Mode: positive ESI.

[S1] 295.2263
277.2207  0.194; 195.1015  0.083 = C11H15O3+; 167.1065  0.113 = C10H15O2+; 151.1117  0.142 = C10H15O+; 135.1168  0.077 = C10H15+; 133.1012  0.086 = C10H13+; 133.0648  1.000 = C9H9O+; 125.0961  0.112 = C8H13O+; 123.0806  0.083 = C8H11O+; 121.1013  0.113 = C9H13+; 119.0857  0.081 = C9H11+; 109.1014  0.162 = C8H13+; 107.0858  0.135 = C8H11+; 105.0702  0.074 = C8H9+; 99.0809  0.093 = C6H11O+; 95.0859  0.175 = C7H11+; 93.0703  0.128 = C7H9+; 81.0704  0.158 = C6H9+
Interpretation: Ion C18H31O3+, likely [M+H]+ of C18H30O3; structure open. Confidence 0.91. RT 290 s.

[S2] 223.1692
223.1690  0.589 = C14H23O2+ (precursor); 205.1586  0.548 = C14H21O+ (H2O lost); 188.1513  0.185; 187.1480  1.000 = C14H19+ (2 H2O lost); 161.1323  0.150 = C12H17+ (C2H6O2 lost); 147.1167  0.167 = C11H15+ (C3H8O2 lost); 145.1011  0.359 = C11H13+ (C3H10O2 lost); 131.0855  0.209; 123.0806  0.134 = C8H11O+; 121.1013  0.147 = C9H13+; 111.0806  0.178 = C7H11O+; 109.1015  0.238 = C8H13+; 107.0858  0.532 = C8H11+; 105.0702  0.199 = C8H9+; 95.0860  0.623 = C7H11+; 93.0703  0.247 = C7H9+; 85.0653  0.139 = C5H9O+; 81.0705  0.290 = C6H9+
Interpretation: Composition C14H23O2+; not identified further. Confidence 1.00. RT 299 s.

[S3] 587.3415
569.3301  0.207; 415.2322  0.157 = C21H35O8+; 399.2377  0.359 = C21H35O7+; 397.2217  0.173 = C21H33O7+; 245.1422  0.161; 228.1309  0.156; 227.1276  1.000 = C12H19O4+; 213.1151  0.152; 189.1120  0.582 = C9H17O4+; 175.0988  0.136; 125.0962  0.688 = C8H13O+; 109.1015  0.371 = C8H13+; 107.0859  0.214 = C8H11+; 97.1016  0.427 = C7H13+; 95.0860  0.159 = C7H11+; 93.0703  0.173 = C7H9+; 83.0861  0.229 = C6H11+; 81.0704  0.200 = C6H9+
Interpretation: Composition C30H51O11+; not identified further. This ion alone may not settle the call. Confidence 0.96. RT 300 s.

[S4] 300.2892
300.2893  1.000 = C18H38NO2+ (precursor); 105.0742  0.010; 104.0709  0.221 = C4H10NO2+; 102.0552  0.005; 85.1017  0.019 = C6H13+
Interpretation: Composition C18H38NO2+; not identified further. Class: Carboxylic acids and derivatives. Confidence 1.00. RT 302 s.
Chance of each structure for C18H37NO2 [M+H]+: 0.30 2-[dimethyl(tetradecyl)azaniumyl]acetate, CCCCCCCCCCCCCC[N+](C)(C)CC(=O)[O-]; 0.70 other

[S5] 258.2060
258.2061  0.021 = C14H28NO3+ (precursor); 184.1775  0.020; 183.1743  0.134 = C12H23O+ (C2H5NO2 lost); 123.1170  0.032 = C9H15+; 109.1015  0.146 = C8H13+; 97.1015  0.030 = C7H13+; 95.0860  0.217 = C7H11+; 85.1017  0.125 = C6H13+; 83.0861  0.065 = C6H11+; 81.0704  0.068 = C6H9+; 77.0432  0.026; 76.0399  1.000 = C2H6NO2+
Interpretation: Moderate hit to N-Lauroylglycine, CCCCCCCCCCCC(=O)NCC(=O)O; C14H27NO3 as [M+H]+. The formula is firmer than the structure. Chain isomers are possible. RT 302 s.

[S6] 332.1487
150.0628  0.125; 149.0596  1.000 = C9H9O2+ (*CCOC(=O)c1ccccc1); 105.0338  0.103 = C7H5O+ benzoyl
Interpretation: Diethylene glycol dibenzoate, O=C(OCCOCCOC(=O)c1ccccc1)c1ccccc1; C18H18O5, [M+NH4]+. No standard was run. Class: Benzene and substituted derivatives. Confidence 0.97. RT 303 s.
Chance of each structure for C18H18O5 [M+NH4]+: 0.97 Diethylene glycol dibenzoate, O=C(OCCOCCOC(=O)c1ccccc1)c1ccccc1; 0.03 other

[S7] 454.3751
447.3472  0.041; 438.3513  0.033; 437.3465  0.094; 293.2321  0.060; 275.2215  0.078; 221.1745  0.135; 203.1640  0.178 = C11H23O3+; 199.1691  0.071 = C12H23O2+; 149.1172  0.264 = C7H17O3+; 145.1222  0.129 = C8H17O2+; 132.1100  0.088; 131.1067  1.000 = C7H15O2+; 129.0910  0.093 = C7H13O2+; 113.0963  0.033; 109.1015  0.043 = C8H13+; 95.0860  0.038; 89.0602  0.069; 75.0446  0.032
Interpretation: Level 4: C24H47N5O3 | [M+H]+. RT 307 s.

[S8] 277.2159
277.2159  0.877 = C18H29O2+ (precursor); 165.0546  0.192; 159.1190  0.167; 151.1137  0.187; 149.1325  0.416 = C11H17+; 147.1168  0.215 = C11H15+; 135.1169  0.816 = C10H15+; 133.1012  0.318 = C10H13+; 121.1013  0.712 = C9H13+; 119.0857  0.272 = C9H11+; 109.1014  0.395 = C8H13+; 107.0859  0.671 = C8H11+; 105.0702  0.254 = C8H9+; 95.0860  0.559 = C7H11+; 93.0703  1.000 = C7H9+; 91.0556  0.186; 81.0705  0.574 = C6H9+; 79.0548  0.451 = C6H7+
Interpretation: Composition C18H29O2+; not identified further. Confidence 1.00. RT 307 s.

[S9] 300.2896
300.2894  1.000 = C18H38NO2+ (precursor); 195.1379  0.007; 105.0743  0.011; 104.0710  0.234 = C4H10NO2+; 102.0553  0.005; 85.1017  0.021 = C6H13+
Interpretation: Composition C18H38NO2+; not identified further. Class: Carboxylic acids and derivatives. Confidence 1.00. RT 308 s.
Chance of each structure for C18H37NO2 [M+H]+: 0.30 2-[dimethyl(tetradecyl)azaniumyl]acetate, CCCCCCCCCCCCCC[N+](C)(C)CC(=O)[O-]; 0.70 other

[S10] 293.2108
293.2108  1.000 = C18H29O3+ (precursor); 277.2206  0.080; 275.2048  0.063; 151.1117  0.106 = C10H15O+; 149.0960  0.039 = C10H13O+; 135.1167  0.034 = C10H15+; 133.1012  0.048 = C10H13+; 125.0962  0.038 = C8H13O+; 123.0805  0.039 = C8H11O+; 121.1013  0.042 = C9H13+; 119.0857  0.041 = C9H11+; 109.1015  0.053 = C8H13+; 107.0858  0.052 = C8H11+; 99.0808  0.043 = C6H11O+; 95.0860  0.074 = C7H11+; 95.0496  0.054 = C6H7O+; 93.0704  0.054 = C7H9+; 81.0704  0.067 = C6H9+
Interpretation: Composition C18H29O3+; not identified further. Class: Fatty Acyls. Confidence 1.00. RT 310 s.

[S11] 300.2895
300.2893  1.000 = C18H38NO2+ (precursor); 109.1014  0.006; 105.0745  0.009; 104.0709  0.231 = C4H10NO2+; 102.0552  0.006; 95.0859  0.009; 85.1017  0.022 = C6H13+; 76.0398  0.006
Interpretation: Composition C18H38NO2+; not identified further. Class: Carboxylic acids and derivatives. Confidence 1.00. RT 314 s.
Chance of each structure for C18H37NO2 [M+H]+: 0.30 2-[dimethyl(tetradecyl)azaniumyl]acetate, CCCCCCCCCCCCCC[N+](C)(C)CC(=O)[O-]; 0.70 other

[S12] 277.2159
179.1428  0.403 = C12H19O+ (C6H10O lost); 151.1116  0.536 = C10H15O+; 149.1324  0.281 = C11H17+; 147.1168  0.307 = C11H15+; 135.1168  0.518 = C10H15+; 133.1012  0.371 = C10H13+; 121.1013  0.558 = C9H13+; 119.0857  0.327 = C9H11+; 109.1014  0.493 = C8H13+; 107.0858  0.693 = C8H11+; 105.0702  0.325 = C8H9+; 95.0860  0.832 = C7H11+; 95.0495  0.342 = C6H7O+; 93.0703  0.867 = C7H9+; 91.0547  0.282 = C7H7+; 81.0704  1.000 = C6H9+; 81.0341  0.280; 79.0548  0.506 = C6H7+
Interpretation: [M+H]+ of C18H28O2. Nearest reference: FA 18:4; the fit is partial. RT 319 s.

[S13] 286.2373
286.2376  0.023 = C16H32NO3+ (precursor); 211.2055  0.098 = C14H27O+ (C2H5NO2 lost); 137.1325  0.025 = C10H17+; 123.1169  0.044 = C9H15+; 111.1171  0.035; 109.1015  0.096 = C8H13+; 97.1016  0.039 = C7H13+; 95.0860  0.185 = C7H11+; 85.1017  0.107 = C6H13+; 83.0861  0.035; 81.0704  0.085 = C6H9+; 77.0432  0.028; 76.0399  1.000 = C2H6NO2+
Interpretation: Tentative: Gly-C14:0 (C16H31NO3, [M+H]+), CCCCCCCCCCCCCC(=O)NCC(=O)O, or a close isomer. Chain isomers are possible. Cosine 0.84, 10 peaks. RT 320 s.

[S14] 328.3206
328.3206  1.000 = C20H42NO2+ (precursor); 105.0742  0.011; 104.0709  0.247 = C4H10NO2+; 102.0552  0.006; 95.0860  0.008; 85.1017  0.024 = C6H13+; 76.0399  0.051 = C2H6NO2+
Interpretation: Composition C20H42NO2+; not identified further. Confidence 0.99. RT 321 s.
Chance of each structure for C20H41NO2 [M+H]+: 0.43 carboxymethyl-hexadecyl-dimethylazanium, CCCCCCCCCCCCCCCC[N+](C)(C)CC(=O)[O-]; 0.57 other

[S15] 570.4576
554.4342  0.051; 553.4305  0.111 = C29H61O9+ (NH3 lost); 371.2270  0.096 = C16H35O9+; 315.2887  0.036; 271.2627  0.034 = C17H35O2+; 221.1380  0.050 = C10H21O5+; 177.1120  0.242 = C8H17O4+; 134.0892  0.054; 133.0859  0.721 = C6H13O3+; 117.0912  0.060 = C6H13O2+; 113.1327  0.043 = C8H17+; 111.1171  0.036 = C8H15+; 99.1172  0.044 = C7H15+; 97.1015  0.037 = C7H13+; 90.0635  0.046; 89.0602  1.000 = C4H9O2+; 87.0446  0.061 = C4H7O2+; 85.1017  0.261 = C6H13+
Interpretation: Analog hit: Polidocanol | CCCCCCCCCCCCOCCOCCOCCOCCOCCOCCOCCOCCOCCO | [M+NH4]+ | delta -30.0106 | -CH2O. (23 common, 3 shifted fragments) Likely C29H60O9, observed as [M+NH4]+. Treat the relationship as a lead only. RT 331 s.

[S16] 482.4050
466.3819  0.074; 465.3783  0.216 = C25H53O7+ (NH3 lost); 284.1781  0.044; 283.1748  0.262 = C12H27O7+; 271.2628  0.034; 239.1483  0.036; 195.1225  0.035; 183.2107  0.034; 177.1120  0.204; 134.0892  0.046; 133.0860  0.642; 113.1327  0.032; 111.1171  0.036; 99.1172  0.041 = C7H15+; 90.0635  0.048; 89.0602  1.000; 87.0446  0.032; 85.1017  0.265 = C6H13+
Interpretation: Ion C25H56NO7+, likely [M+NH4]+ of C25H52O7; structure open. Confidence 0.99. RT 333 s.
Chance of each structure for C25H52O7 [M+NH4]+: 0.30 CCCCCCCCCCCCCOCCOCCOCCOCCOCCOCCO; 0.09 CC(C)CCCCCCCCCCOCCOCCOCCOCCOCCOCCO; 0.61 other

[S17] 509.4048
465.3799  0.038; 327.2013  0.051 = C14H31O8+; 283.1748  0.041 = C12H27O7+; 203.1640  0.036; 177.1121  0.138; 149.1171  0.064 = C7H17O3+; 145.1223  0.038; 134.0893  0.038; 133.0860  0.567; 131.1067  0.281 = C7H15O2+; 129.0911  0.040 = C7H13O2+; 117.0913  0.035; 97.1017  0.040 = C7H13+; 90.0635  0.046; 89.0602  1.000; 87.0446  0.044 = C4H7O2+; 85.1017  0.238 = C6H13+; 83.0861  0.034
Interpretation: Ion C27H57O8+, likely [M+H]+ of C27H56O8; structure open. Confidence 0.98. RT 333 s.
Chance of each structure for C27H56O8 [M+H]+: 0.13 CCCCCCCCCCCCCOCCOCCOCCOCCOCCOCCOCCO; 0.09 CC(C)CCCCCCCCCCOCCOCCOCCOCCOCCOCCOCCO; 0.78 other

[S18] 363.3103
363.3105  0.055 = C20H43O5+ (precursor); 196.1259  0.021; 195.1226  0.168 = C8H19O5+; 177.1120  0.062; 151.0964  0.049 = C6H15O4+; 134.0893  0.026; 133.0860  0.352; 107.0706  0.053 = C4H11O3+; 97.1017  0.021; 90.0635  0.052; 89.0602  1.000; 85.1017  0.165 = C6H13+
Interpretation: Composition C20H43O5+; not identified further. Class: Organooxygen compounds. Confidence 1.00. RT 334 s.

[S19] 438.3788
422.3553  0.103; 421.3520  0.289 = C23H49O6+ (NH3 lost); 240.1523  0.049; 239.1487  0.429 = C10H23O6+; 195.1226  0.046 = C8H19O5+; 177.1121  0.153; 151.0964  0.049 = C6H15O4+; 134.0893  0.049; 133.0860  0.695; 113.1328  0.032; 111.1171  0.034; 99.1172  0.047 = C7H15+; 97.1016  0.031; 90.0636  0.048; 89.0602  1.000; 87.0446  0.025; 85.1017  0.279 = C6H13+; 83.0861  0.025
Interpretation: Ion C23H52NO6+, likely [M+NH4]+ of C23H48O6; structure open. Confidence 0.99. RT 334 s.
Chance of each structure for C23H48O6 [M+NH4]+: 0.30 2-[2-[2-[2-(2-tridecoxyethoxy)ethoxy]ethoxy]ethoxy]ethanol, CCCCCCCCCCCCCOCCOCCOCCOCCOCCO; 0.70 other

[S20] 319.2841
152.0999  0.025; 151.0964  0.313 = C6H15O4+; 145.0859  0.105; 133.0860  0.203; 107.0705  0.052 = C4H11O3+; 97.1017  0.020 = C7H13+; 90.0634  0.051; 89.0602  1.000; 89.0238  0.198; 85.1017  0.186 = C6H13+
Interpretation: [M+H]+ of C18H38O4. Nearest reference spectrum Triethylene Glycol Monododecyl Ether, CCCCCCCCCCCCOCCOCCOCCO; the fit is partial, so an isomer is as likely. Branching and double-bond position are not determined by this spectrum. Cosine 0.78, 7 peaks. RT 334 s.

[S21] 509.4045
447.3468  0.056; 431.2452  0.075; 327.2008  0.038; 283.1749  0.061 = C12H27O7+; 256.2346  0.034; 255.2316  0.274 = C16H31O2+; 203.1639  0.036; 177.1120  0.122; 149.1172  0.092 = C7H17O3+; 145.1223  0.045 = C8H17O2+; 134.0893  0.035; 133.0860  0.555; 131.1067  0.317 = C7H15O2+; 129.0912  0.042 = C7H13O2+; 90.0636  0.047; 89.0602  1.000; 87.0446  0.045 = C4H7O2+; 85.1017  0.172 = C6H13+
Interpretation: Ion C27H57O8+, likely [M+H]+ of C27H56O8; structure open. Class: Organooxygen compounds. Confidence 0.90. RT 339 s.
Chance of each structure for C27H56O8 [M+H]+: 0.11 CCCCCCCCCCCCCOCCOCCOCCOCCOCCOCCOCCO; 0.05 CC(C)CCCCCCCCCCOCCOCCOCCOCCOCCOCCOCCO; 0.84 other

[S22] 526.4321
510.4077  0.056; 509.4044  0.129 = C27H57O8+ (NH3 lost); 447.3463  0.059; 327.2012  0.139 = C14H31O8+; 275.2216  0.049 = C15H31O4+; 221.1782  0.048; 203.1639  0.082 = C11H23O3+; 177.1122  0.184; 149.1192  0.112; 145.1242  0.067; 134.0894  0.049; 133.0860  0.626; 131.1067  0.424 = C7H15O2+; 129.0910  0.051 = C7H13O2+; 90.0645  0.048; 89.0602  1.000; 87.0445  0.047 = C4H7O2+; 85.1017  0.173 = C6H13+
Interpretation: Ion C27H60NO8+, likely [M+NH4]+ of C27H56O8; structure open. Confidence 0.92. RT 342 s.
Chance of each structure for C27H56O8 [M+NH4]+: 0.30 CCCCCCCCCCCCCOCCOCCOCCOCCOCCOCCOCCO; 0.16 CC(C)CCCCCCCCCCOCCOCCOCCOCCOCCOCCOCCO; 0.54 other

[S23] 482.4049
466.3822  0.071; 465.3781  0.195 = C25H53O7+ (NH3 lost); 447.3482  0.034; 283.1748  0.179 = C12H27O7+; 271.2627  0.052; 239.1485  0.042 = C10H23O6+; 195.1227  0.037; 177.1121  0.167; 134.0911  0.037; 133.0860  0.594; 117.0925  0.036; 111.1172  0.040; 97.1015  0.053 = C7H13+; 90.0636  0.056; 89.0602  1.000; 87.0446  0.037; 85.1017  0.177 = C6H13+; 83.0861  0.034
Interpretation: Ion C25H56NO7+, likely [M+NH4]+ of C25H52O7; structure open. Class: Organooxygen compounds. Confidence 0.99. RT 344 s.
Chance of each structure for C25H52O7 [M+NH4]+: 0.30 CCCCCCCCCCCCCOCCOCCOCCOCCOCCOCCO; 0.09 CC(C)CCCCCCCCCCOCCOCCOCCOCCOCCOCCO; 0.61 other

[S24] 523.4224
479.3934  0.064 = C26H55O7+ (C2H4O lost); 447.3465  0.028; 327.1999  0.026; 285.2785  0.023; 283.1747  0.083 = C12H27O7+; 269.2468  0.031; 177.1119  0.140; 134.0892  0.035; 133.0859  0.528; 117.0912  0.035; 111.1170  0.022; 107.0706  0.024; 97.1015  0.040; 90.0634  0.045; 89.0602  1.000; 87.0445  0.054 = C4H7O2+; 85.1017  0.157 = C6H13+; 83.0861  0.032
Interpretation: Ion C28H59O8+, likely [M+H]+ of C28H58O8; structure open. Class: Organooxygen compounds. Confidence 0.98. RT 345 s.
Chance of each structure for C28H58O8 [M+H]+: 0.47 CCCCCCCCCCCCCCOCCOCCOCCOCCOCCOCCOCCO; 0.53 other

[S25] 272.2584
272.2582  1.000 = C16H34NO2+ (precursor); 201.1664  0.009; 150.1025  0.015; 104.0710  0.200 = C4H10NO2+; 97.0664  0.009; 95.0870  0.008; 90.0565  0.010; 85.1018  0.015 = C6H13+
Interpretation: Ion C16H34NO2+, likely [M+H]+ of C16H33NO2; structure open. Class: Carboxylic acids and derivatives. Confidence 0.90. RT 356 s.
Chance of each structure for C16H33NO2 [M+H]+: 0.45 2-(Dodecyldimethylammonio)acetate, CCCCCCCCCCCC[N+](C)(C)CC(=O)[O-]; 0.55 other

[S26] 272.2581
272.2581  1.000 = C16H34NO2+ (precursor); 150.1043  0.015; 122.0725  0.005; 104.0710  0.218 = C4H10NO2+; 90.0560  0.005; 85.1024  0.016
Interpretation: Ion C16H34NO2+, likely [M+H]+ of C16H33NO2; structure open. Class: Carboxylic acids and derivatives. Confidence 0.91. RT 368 s.
Chance of each structure for C16H33NO2 [M+H]+: 0.46 2-(Dodecyldimethylammonio)acetate, CCCCCCCCCCCC[N+](C)(C)CC(=O)[O-]; 0.54 other

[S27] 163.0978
163.0977  0.961 = C8H11N4+ (precursor); 148.0867  0.083; 140.0818  0.098; 136.0869  0.362 = C7H10N3+ (HCN lost); 124.0874  0.135 = C6H10N3+ (C2HN lost); 123.0917  0.053 = C7H11N2+ (CN2 lost); 123.0793  0.327 = C6H9N3+•; 123.0667  0.078 = C5H7N4+ (C3H4 lost); 122.0715  1.000 = C6H8N3+ (C2H3N lost); 121.0763  0.081 = C7H9N2+ (CH2N2 lost); 121.0637  0.072; 107.0607  0.058 = C6H7N2+ (C2H4N2 lost); 105.0339  0.151; 97.0764  0.125 = C5H9N2+ (C3H2N2 lost); 95.0608  0.147 = C5H7N2+ (C3H4N2 lost); 83.0609  0.152 = C4H7N2+ (C4H4N2 lost); 82.0531  0.263; 81.0453  0.360 = C4H5N2+ (C4H6N2 lost)
Interpretation: Composition C8H11N4+; not identified further. Confidence 1.00. RT 391 s.

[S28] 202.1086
202.1086  0.301 = C10H12N5+ (precursor); 179.0927  0.111; 175.0977  0.054 = C9H11N4+ (HCN lost); 163.0978  0.051 = C8H11N4+ (C2HN lost); 162.0893  0.093; 162.0764  0.027; 161.0821  1.000 = C8H9N4+ (C2H3N lost); 136.0869  0.056 = C7H10N3+ (C3H2N2 lost); 135.0666  0.048 = C6H7N4+ (C4H5N lost); 134.0715  0.078 = C7H8N3+ (C3H4N2 lost); 122.0716  0.052 = C6H8N3+ (C4H4N2 lost); 121.0643  0.051; 120.0558  0.168 = C6H6N3+ (C4H6N2 lost); 119.0606  0.030; 95.0608  0.036; 93.0452  0.070 = C5H5N2+; 81.0452  0.035; 79.0297  0.046 = C4H3N2+
Interpretation: Composition C10H12N5+; not identified further. Confidence 0.99. RT 391 s.

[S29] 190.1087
190.1082  0.305 = C9H12N5+ (precursor); 175.0975  0.056; 173.0821  0.099 = C9H9N4+ (NH3 lost); 163.0972  0.078 = C8H11N4+ (HCN lost); 151.0978  0.091 = C7H11N4+ (C2HN lost); 150.1025  0.105 = C8H12N3+ (CN2 lost); 150.0887  0.111; 149.0820  1.000 = C7H9N4+ (C2H3N lost); 148.0867  0.243 = C8H10N3+ (CH2N2 lost); 124.0870  0.145 = C6H10N3+ (C3H2N2 lost); 122.0715  0.116 = C6H8N3+ (C3H4N2 lost); 111.0796  0.082; 110.0716  0.165 = C5H8N3+ (C4H4N2 lost); 109.0763  0.092 = C6H9N2+ (C3H3N3 lost); 108.0562  0.138 = C5H6N3+ (C4H6N2 lost); 107.0607  0.160 = C6H7N2+ (C3H5N3 lost); 81.0452  0.050 = C4H5N2+; 80.0501  0.138 = C5H6N+
Interpretation: Composition C9H12N5+; not identified further. Confidence 0.97. RT 393 s.

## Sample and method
Organism: Homo sapiens
Mass spectrometer: Q Exactive
Preparation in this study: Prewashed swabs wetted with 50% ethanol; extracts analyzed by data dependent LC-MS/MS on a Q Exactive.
Extract: 50% ethanol swab
Material: skin and surface swab
Dataset: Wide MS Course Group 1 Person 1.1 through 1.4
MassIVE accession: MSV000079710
